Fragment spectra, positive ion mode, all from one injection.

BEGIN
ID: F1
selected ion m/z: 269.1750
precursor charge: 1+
195.1383 100 "C12H19O2+ loss of C3H6O2"
109.1016 34 "C8H13+"
250.1188 32
57.0707 24 "C4H9+"
251.0836 23
251.1223 23
95.0862 22 "C7H11+"
149.1328 20 "C11H17+"
223.0889 18
83.0862 18 "C6H11+"
69.0706 18 "C5H9+"
81.0705 18 "C6H9+"
151.1484 16 "C11H19+"
84.0451 16
139.0756 15 "C8H11O2+"
107.0860 15 "C8H11+"
139.0505 14
137.0964 14 "C9H13O+"
123.1172 13 "C9H15+"
121.1015 13 "C9H13+"
135.1171 11 "C10H15+"
193.1590 11 "C13H21O+ loss of C2H4O3"
END
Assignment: The ion is C15H25O4+. (p = 0.99). Retention time: 25.0 min.

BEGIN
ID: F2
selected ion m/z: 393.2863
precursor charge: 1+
376.2603 100 "C21H34N3O3+ loss of NH3"
170.0968 42
174.0918 42
286.1467 23
88.0222 22
285.1391 18
377.2633 17
171.1044 16
314.1419 12
234.0588 11
186.0918 9 "C12H12NO+"
202.0864 9 "C12H12NO2+"
203.0941 6 "C10H11N4O+"
161.0127 5
130.0656 5 "C9H8N+"
175.0959 5
146.0970 4 "C10H12N+"
316.1030 4
57.0707 4 "C4H9+"
158.0599 4
123.0808 4 "C8H11O+"
149.0234 4 "C8H5O3+"
END
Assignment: Tentative composition C21H37N4O3+. This ion alone may not settle the call. (p = 0.76). Retention time: 25.1 min.

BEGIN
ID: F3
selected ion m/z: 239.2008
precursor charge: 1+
119.0860 100 "C9H11+"
109.1017 21 "C8H13+"
167.9939 20
91.0548 19 "C7H7+"
95.0862 17 "C7H11+"
123.1173 15 "C9H15+"
222.0408 15
57.0707 15 "C4H9+"
72.0452 15
69.0707 13 "C5H9+"
81.0706 12 "C6H9+"
120.0894 12
67.0550 11 "C5H7+"
221.0716 10
83.0863 10 "C6H11+"
105.0341 10
123.0810 9 "C8H11O+"
239.2007 9 "precursor"
121.1015 8 "C9H13+"
113.0603 7 "C6H9O2+"
71.0864 7 "C5H11+"
163.1485 7 "C12H19+ loss of C3H8O2"
END
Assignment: Likely formula C15H26O2 ([M+H]+, ion C15H27O2+). (p = 0.94). Retention time: 25.3 min.

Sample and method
Source given for the study: environmental samples
Run details: method: amino acid targeted analysis; material: fracking fluid
Project: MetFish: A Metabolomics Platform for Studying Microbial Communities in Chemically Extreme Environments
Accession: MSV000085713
